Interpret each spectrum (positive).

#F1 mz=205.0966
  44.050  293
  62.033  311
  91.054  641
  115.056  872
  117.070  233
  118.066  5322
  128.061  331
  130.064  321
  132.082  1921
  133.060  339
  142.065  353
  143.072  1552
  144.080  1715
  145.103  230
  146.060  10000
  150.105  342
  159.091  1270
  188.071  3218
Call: Putatively Tryptophan (C11H12N2O2, [M+H]+): NC(Cc1c[nH]c2ccccc12)C(=O)O Stereochemistry is not determined. Class: Organoheterocyclic compounds / Indoles and derivatives. tR 1240 s.
Peaks: 91.054: C7H7+; 117.070: C9H9+ (loss of C2H4N2O2); 118.066: C8H8N+ (*c1c[nH]c2ccccc12); 130.064: C9H8N+ indolylmethyl (quinolinium); 132.082: C9H10N+ (*Cc1c[nH]c2ccccc12); 142.065: C10H8N+ (loss of CH5NO2); 144.080: C10H10N+ (loss of CH3NO2); 146.060: C9H8NO+ (loss of C2H5NO); 159.091: C10H11N2+ tryptophan immonium; 188.071: C11H10NO2+ (loss of NH3)

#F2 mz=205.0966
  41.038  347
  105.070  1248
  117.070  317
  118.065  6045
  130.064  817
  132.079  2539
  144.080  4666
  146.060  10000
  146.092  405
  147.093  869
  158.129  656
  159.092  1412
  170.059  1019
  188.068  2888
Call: Putatively Tryptophan (C11H12N2O2, [M+H]+): NC(Cc1c[nH]c2ccccc12)C(=O)O Stereochemistry is not determined. Compound class: Organoheterocyclic compounds > Indoles and derivatives. tR 1241 s.
Peaks: 118.065: C8H8N+ (*c1c[nH]c2ccccc12); 130.064: C9H8N+ indolylmethyl (quinolinium); 144.080: C10H10N+ (loss of CH3NO2); 146.060: C9H8NO+ (loss of C2H5NO); 159.092: C10H11N2+ tryptophan immonium; 170.059: C11H8NO+ (loss of H2O + NH3)

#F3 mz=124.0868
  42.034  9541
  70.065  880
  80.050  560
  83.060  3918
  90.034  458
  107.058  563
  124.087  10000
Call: Composition C6H10N3+; not identified further. (p = 1.00). tR 1244 s.
Peaks: 42.034: C2H4N+ (loss of C4H6N2); 70.065: C4H8N+ (loss of C2H2N2); 80.050: C5H6N+ (loss of CH4N2); 83.060: C4H7N2+ (loss of C2H3N); 124.087: C6H10N3+ precursor

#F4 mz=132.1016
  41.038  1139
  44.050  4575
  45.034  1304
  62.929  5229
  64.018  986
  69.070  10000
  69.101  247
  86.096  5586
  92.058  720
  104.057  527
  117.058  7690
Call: C6H14NO2+; most likely C6H13NO2 as [M+H]+. No structure assigned. Likely class: Carboxylic acids and derivatives. (p = 0.98). tR 1246 s.
Structure candidates for C6H13NO2 [M+H]+, most likely first: 0.19 Isoleucine, CCC(C)C(N)C(=O)O; 0.10 Leucine, CC(C)CC(N)C(=O)O; 0.03 Norleucine, CCCCC(N)C(=O)O; 0.68 something else
Peaks: 41.038: C3H5+ (loss of C3H9NO2); 44.050: C2H6N+ (loss of C4H8O2); 45.034: C2H5O+ (loss of C4H9NO); 69.070: C5H9+ (loss of CH5NO2); 86.096: C5H12N+ (loss of CH2O2)

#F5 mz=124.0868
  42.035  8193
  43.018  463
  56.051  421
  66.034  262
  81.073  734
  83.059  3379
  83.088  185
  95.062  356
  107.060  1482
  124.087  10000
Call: Composition C6H10N3+; not identified further. (p = 1.00). tR 1247 s.
Peaks: 42.035: C2H4N+ (loss of C4H6N2); 83.059: C4H7N2+ (loss of C2H3N); 107.060: C6H7N2+ (loss of NH3); 124.087: C6H10N3+ precursor

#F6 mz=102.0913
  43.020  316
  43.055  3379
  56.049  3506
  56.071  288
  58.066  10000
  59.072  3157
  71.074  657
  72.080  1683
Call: Composition C5H12NO+; not identified further. (p = 0.97). tR 1258 s.
Peaks: 43.055: C3H7+ (loss of C2H5NO); 56.049: C3H6N+ (loss of C2H6O); 58.066: C3H8N+ (loss of C2H4O); 72.080: C4H10N+ (loss of CH2O)

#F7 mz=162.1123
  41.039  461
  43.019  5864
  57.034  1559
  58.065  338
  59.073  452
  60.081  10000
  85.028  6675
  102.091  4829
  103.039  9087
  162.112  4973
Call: Composition C7H16NO3+; not identified further. Likely class: Organonitrogen compounds. (p = 1.00). tR 1269 s.
Peaks: 41.039: C3H5+; 43.019: C2H3O+; 57.034: C3H5O+; 60.081: C3H10N+; 85.028: C4H5O2+ (loss of C3H11NO); 102.091: C5H12NO+ (loss of C2H4O2); 103.039: C4H7O3+ (loss of C3H9N); 162.112: C7H16NO3+ precursor

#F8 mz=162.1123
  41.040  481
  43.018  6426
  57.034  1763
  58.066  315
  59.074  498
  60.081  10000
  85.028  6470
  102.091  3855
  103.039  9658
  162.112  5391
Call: Composition C7H16NO3+; not identified further. Likely class: Organonitrogen compounds. (p = 1.00). tR 1270 s.
Peaks: 41.040: C3H5+; 43.018: C2H3O+; 57.034: C3H5O+; 60.081: C3H10N+; 85.028: C4H5O2+ (loss of C3H11NO); 102.091: C5H12NO+ (loss of C2H4O2); 103.039: C4H7O3+ (loss of C3H9N); 162.112: C7H16NO3+ precursor

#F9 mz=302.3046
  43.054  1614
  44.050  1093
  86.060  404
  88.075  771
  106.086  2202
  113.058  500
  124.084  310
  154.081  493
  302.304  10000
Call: Composition C18H40NO2+; not identified further. Likely class: Fatty Acyls. (p = 1.00). tR 1274 s.
Peaks: 43.054: C3H7+; 302.304: C18H40NO2+ precursor

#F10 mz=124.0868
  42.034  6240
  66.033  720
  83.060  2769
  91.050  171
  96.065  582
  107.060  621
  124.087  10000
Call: Composition C6H10N3+; not identified further. (p = 1.00). tR 1281 s.
Peaks: 42.034: C2H4N+ (loss of C4H6N2); 66.033: C4H4N+ (loss of C2H6N2); 83.060: C4H7N2+ (loss of C2H3N); 107.060: C6H7N2+ (loss of NH3); 124.087: C6H10N3+ precursor

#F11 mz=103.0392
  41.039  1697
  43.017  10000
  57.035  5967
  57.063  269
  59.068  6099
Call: C4H7O3+; most likely C4H6O3 as [M+H]+. No structure assigned. (p = 0.98). tR 1289 s.
Structure candidates for C4H6O3 [M+H]+, most likely first: 0.12 Acetoacetic acid, CC(=O)CC(=O)O; 0.07 2-Oxobutyric acid, CCC(=O)C(=O)O; 0.81 something else
Peaks: 41.039: C3H5+ (loss of CH2O3); 43.017: C2H3O+ (loss of C2H4O2); 57.035: C3H5O+ (loss of CH2O2)

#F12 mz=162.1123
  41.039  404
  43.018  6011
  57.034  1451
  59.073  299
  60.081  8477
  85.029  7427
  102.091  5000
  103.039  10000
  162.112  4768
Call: Composition C7H16NO3+; not identified further. Likely class: Organonitrogen compounds. (p = 1.00). tR 1301 s.
Peaks: 41.039: C3H5+; 43.018: C2H3O+; 57.034: C3H5O+; 60.081: C3H10N+; 85.029: C4H5O2+ (loss of C3H11NO); 102.091: C5H12NO+ (loss of C2H4O2); 103.039: C4H7O3+ (loss of C3H9N); 162.112: C7H16NO3+ precursor

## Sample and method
Organism: Homo sapiens
Instrument: 6545 Q-TOF LC/MS
Dose: 10 uL injection
Study: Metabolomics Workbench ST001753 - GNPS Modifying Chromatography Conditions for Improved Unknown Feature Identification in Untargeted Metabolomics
